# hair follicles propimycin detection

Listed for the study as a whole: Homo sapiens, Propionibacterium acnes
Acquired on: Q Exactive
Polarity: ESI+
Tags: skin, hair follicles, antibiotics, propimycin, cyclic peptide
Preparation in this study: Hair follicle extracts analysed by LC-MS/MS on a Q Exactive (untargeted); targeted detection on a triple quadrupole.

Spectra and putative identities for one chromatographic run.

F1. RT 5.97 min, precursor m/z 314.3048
(296.2939,100) C19H38NO+ (loss of H2O);(297.2973,28);(266.2838,13) C18H36N+ (loss of CH4O2);(95.0855,12) C7H11+;(314.3046,11) C19H40NO2+ (precursor);(278.2835,9) C19H36N+ (loss of 2 H2O);(81.0700,9) C6H9+;(109.1011,7) C8H13+;(88.0757,6) C4H10NO+;(83.0856,6) C6H11+;
(86.0601,5) C4H8NO+;(97.1011,4) C7H13+;(106.0862,4) C4H12NO2+;(298.3090,4);(254.2838,4);(123.1167,3);(267.2871,3);(121.1011,3);(107.0855,3);(93.0699,3);
(85.1012,2);(272.2938,2);(79.0543,2)
Ion C19H40NO2+, likely [M+H]+ of C19H39NO2; structure open. Confidence 0.94.

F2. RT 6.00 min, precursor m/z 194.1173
(194.1174,100) C11H16NO2+ (precursor);(135.0439,50) C8H7O2+ (loss of C3H9N);(177.1637,45);(135.1167,37);(107.0855,24) C8H11+ (loss of C3H5NO2);(121.1011,21);(175.1481,20);(95.0855,18) C7H11+ (loss of C4H5NO2);(133.1011,14) C10H13+ (loss of CH3NO2);(138.0661,12);
(167.0703,10);(81.0700,10) C6H9+;(93.0698,9) C7H9+;(113.9637,9);(89.0597,8);(119.0854,8) C9H11+ (loss of C2H5NO2);(95.0490,7) C6H7O+ (loss of C5H9NO);(131.9742,7);(136.1219,6);(176.1517,6);
(109.1012,6) C8H13+ (loss of C3H3NO2);(105.0700,5) C8H9+ (loss of C3H7NO2);(136.0475,5);(137.1325,4);(107.0502,4);(134.1045,4);(83.0856,4) C6H11+;(149.0598,3) C9H9O2+ (loss of C2H7N)
Ion formula C11H16NO2+; adduct and structure open. Confidence 0.98.

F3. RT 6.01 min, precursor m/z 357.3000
(95.0855,100) C7H11+;(265.2521,96) C18H33O+ (loss of C3H8O3);(339.2894,96) C21H39O3+ (loss of H2O);(121.1011,83);(81.0700,74) C6H9+;(135.1167,71);(83.0856,70) C6H11+;(247.2417,69) C18H31+;(97.1011,61) C7H13+;(109.1011,57) C8H13+;
(149.1324,38) C11H17+;(107.0854,33) C8H11+;(123.1167,32);(340.2923,29);(93.0699,28) C7H9+;(266.2556,24);(317.2057,23);(111.1167,23) C8H15+;(357.2998,21) C21H41O4+ (precursor);(163.1481,18) C12H19+;
(97.0648,18) C6H9O+;(85.1012,18) C6H13+;(248.2448,15);(79.0544,15);(165.1640,13) C12H21+;(111.0804,13) C7H11O+;(122.1044,11);(137.1322,10) C10H17+
Lipid MG 18:1 (C21H40O4, [M+H]+), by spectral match. The chain is known only by its carbons and double bonds.

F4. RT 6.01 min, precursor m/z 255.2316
(83.0856,100) C6H11+;(219.2107,97) C16H27+ (loss of 2 H2O);(135.1167,86);(97.1011,83) C7H13+;(81.0700,77) C6H9+;(95.0854,76) C7H11+;(149.1324,70);(121.1011,69);(109.1011,54) C8H13+;(163.1480,53);
(107.0854,52) C8H11+;(237.2211,50) C16H29O+ (loss of H2O);(93.0698,45) C7H9+;(97.0647,43) C6H9O+;(85.1012,40) C6H13+;(139.1116,37) C9H15O+;(125.0959,35) C8H13O+;(123.1167,34);(111.0804,32) C7H11O+;(153.1273,31) C10H17O+;
(111.1167,26) C8H15+;(167.1429,24) C11H19O+ (loss of C5H12O);(220.2140,20);(137.1324,19) C10H17+;(79.0543,18) C6H7+;(177.1637,17) C13H21+ (loss of C3H10O2);(129.0909,15) C7H13O2+;(115.0753,15) C6H11O2+
Ion formula C16H31O2+; adduct and structure open. Likely class: Fatty Acyls. Confidence 1.00.

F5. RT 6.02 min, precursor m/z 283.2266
(283.2263,100) C17H31O3+ (precursor);(95.0855,69) C7H11+;(121.1011,58);(83.0856,57) C6H11+;(109.1011,56) C8H13+;(81.0700,54) C6H9+;(97.1012,43) C7H13+;(135.1167,43);(99.0804,37) C6H11O+;(265.2160,34) C17H29O2+ (loss of H2O);
(93.0699,33) C7H9+;(107.0855,29) C8H11+;(111.0804,29) C7H11O+;(149.1327,27) C11H17+;(123.1168,20);(79.0543,20) C6H7+;(97.0648,20) C6H9O+;(191.1794,19) C14H23+ (loss of C3H8O3);(111.1167,19) C8H15+;(173.0362,18);
(133.1011,16) C10H13+;(209.1900,15) C14H25O+ (loss of C3H6O2);(229.0986,13);(125.0961,12) C8H13O+;(147.1171,12) C11H15+;(139.1118,11) C9H15O+;(247.2053,10) C17H27O+ (loss of 2 H2O);(85.1012,10) C6H13+
Ion formula C17H31O3+; adduct and structure open. Confidence 0.99.

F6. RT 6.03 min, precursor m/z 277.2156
(83.0856,100) C6H11+;(81.0700,85) C6H9+;(95.0855,79) C7H11+;(161.0961,53);(133.1012,46) C10H13+;(93.0699,45) C7H9+;(149.1325,42) C11H17+;(221.1172,40);(121.1012,39);(109.1012,37) C8H13+;
(107.0854,35) C8H11+;(135.1168,31);(235.1693,31) C15H23O2+ (loss of C3H6);(203.1065,30);(147.1169,28) C11H15+;(119.0856,27) C9H11+;(111.0805,27) C7H11O+;(91.0542,25) C7H7+;(259.2049,24) C18H27O+ (loss of H2O);(161.1324,24) C12H17+;
(105.0699,23) C8H9+;(145.1013,23) C11H13+;(151.1118,22) C10H15O+;(79.0544,21) C6H7+;(131.0855,20);(159.1188,17);(149.0233,17);(241.1949,17) C18H25+ (loss of 2 H2O)
Level 3: C18H28O2 | [M+H]+ | FA 18:4 or isomer. Belongs to fatty acid.

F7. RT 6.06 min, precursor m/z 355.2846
(95.0855,100) C7H11+;(81.0700,71) C6H9+;(83.0856,69) C6H11+;(109.1012,67) C8H13+;(355.2842,59) C21H39O4+ (precursor);(97.1012,54) C7H13+;(121.1011,33);(339.2893,30);(123.1168,30);(135.1168,29);
(265.2523,28) C18H33O+ (loss of C3H6O3);(247.2420,23) C18H31+;(111.1168,22) C8H15+;(149.1324,19) C11H17+;(227.1277,18) C12H19O4+;(299.2569,16) C18H35O3+ (loss of C3H4O);(107.0854,15) C8H11+;(263.2368,14) C18H31O+ (loss of C3H8O3);(163.1479,13) C12H19+;(93.0699,12) C7H9+;
(137.1325,12) C10H17+;(315.2343,9);(121.0648,9) C8H9O+;(151.1482,8) C11H19+;(165.0932,8);(235.2422,8) C17H31+;(199.0728,8);(125.1326,7) C9H17+
Ion formula C21H39O4+; adduct and structure open. Confidence 0.97.

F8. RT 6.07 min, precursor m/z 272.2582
(255.2312,100) C16H31O2+ (loss of NH3);(95.0855,86) C7H11+;(85.1012,59) C6H13+;(109.1012,55) C8H13+;(81.0700,48) C6H9+;(254.2516,39);(97.1012,37) C7H13+;(83.0856,27) C6H11+;(127.1117,27);(256.2349,25);
(123.1168,25);(113.0961,24);(217.1950,23);(111.1167,18) C8H15+;(121.1010,15);(137.1326,14) C10H17+;(254.2844,13);(147.1167,13) C11H15+;(133.1011,12);(107.0854,12) C8H11+;
(135.1168,12);(235.2053,12);(93.0699,12) C7H9+;(99.0804,11);(96.0890,11);(161.1346,11);(244.2629,11);(110.1044,10)
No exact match. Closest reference: Heptadecanoyl Ethanolamide, CCCCCCCCCCCCCCCCC(=O)NCCO ([M+H]+ 314.3054), shifted by -42.0470 (-C3H6). So [M+H]+ of C16H33NO2. The scaffold is a hypothesis.

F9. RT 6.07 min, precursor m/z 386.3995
(368.3888,100) C24H50NO+ (loss of H2O);(369.3920,35);(338.3776,19) C23H48N+ (loss of CH4O2);(95.0855,18) C7H11+;(132.1018,17) C6H14NO2+;(85.0285,14);(81.0700,14) C6H9+;(350.3781,13) C24H48N+ (loss of 2 H2O);(109.1011,9) C8H13+;(83.0856,8) C6H11+;
(97.1012,7) C7H13+;(129.0909,6) C7H13O2+;(339.3819,5);(351.3828,5);(123.1167,5);(281.2471,4);(324.3619,4) C22H46N+ (loss of C2H6O2);(331.1301,4);(111.1169,3);(284.1602,3);
(133.0647,3);(370.3958,3);(269.2474,3);(85.1012,2);(353.2688,2)
Ion C24H52NO2+, likely [M+H]+ of C24H51NO2; structure open. Confidence 0.94.

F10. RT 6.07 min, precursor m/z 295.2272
(83.0856,100) C6H11+;(221.1172,93);(81.0700,62) C6H9+;(277.2156,56) C18H29O2+ (loss of H2O);(149.1324,47) C11H17+;(95.0855,46) C7H11+;(121.1011,44);(135.1167,43);(219.2108,42) C16H27+ (loss of C2H4O3);(107.0855,37) C8H11+;
(203.1065,36);(133.1011,36) C10H13+;(93.0699,36) C7H9+;(111.0803,36) C7H11O+;(161.0960,34) C11H13O+;(99.0804,33) C6H11O+;(237.2210,33) C16H29O+ (loss of C2H2O2);(97.1011,30) C7H13+;(222.1206,29);(147.1167,27) C11H15+;
(109.1011,27) C8H13+;(151.1117,26) C10H15O+;(139.1116,25) C9H15O+;(105.0698,21) C8H9+;(259.2054,21) C18H27O+ (loss of 2 H2O);(119.0855,21) C9H11+;(91.0542,19) C7H7+;(179.1430,19) C12H19O+
Ion formula C18H31O3+; adduct and structure open. Confidence 0.99.

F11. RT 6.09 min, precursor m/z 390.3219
(355.2842,100) C21H39O4+ (loss of H2O + NH3);(149.0233,76);(95.0855,41) C7H11+;(299.2572,36) C18H35O3+ (loss of C3H9NO2);(356.2877,32);(83.0856,31) C6H11+;(97.1012,29) C7H13+;(109.1012,28) C8H13+;(81.0700,28) C6H9+;(263.2367,19) C18H31O+;
(123.1167,15);(111.1168,14) C8H15+;(167.0338,9);(281.2470,9) C18H33O2+;(300.2607,8);(235.2419,8);(149.1325,7) C11H17+;(135.1168,7);(163.1481,7) C12H19+;(137.1323,7) C10H17+;
(323.2190,7);(245.2260,7) C18H29+;(121.1011,6);(265.2523,5) C18H33O+;(339.2898,5);(125.1322,5) C9H17+;(264.2404,5);(90.9767,4)
Ion C21H44NO5+, likely [M+NH4]+ of C21H40O5; structure open. Confidence 0.95.

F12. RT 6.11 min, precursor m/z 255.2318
(83.0856,100) C6H11+;(219.2108,84) C16H27+ (loss of 2 H2O);(97.1012,80) C7H13+;(135.1167,75);(81.0700,73) C6H9+;(95.0855,65) C7H11+;(149.1324,65);(121.1011,60);(109.1012,45) C8H13+;(107.0855,44) C8H11+;
(93.0699,44) C7H9+;(163.1480,41);(237.2211,39) C16H29O+ (loss of H2O);(97.0648,39) C6H9O+;(139.1116,36) C9H15O+;(85.1012,36) C6H13+;(125.0960,30) C8H13O+;(123.1167,30);(111.0804,30) C7H11O+;(153.1273,28) C10H17O+;
(111.1168,23) C8H15+;(167.1431,21) C11H19O+ (loss of C5H12O);(220.2142,19);(137.1326,16) C10H17+;(177.1638,15) C13H21+ (loss of C3H10O2);(79.0543,15) C6H7+;(181.1587,13) C12H21O+ (loss of C4H10O);(115.0753,12) C6H11O2+
Ion formula C16H31O2+; adduct and structure open. Likely class: Fatty Acyls. Confidence 1.00.
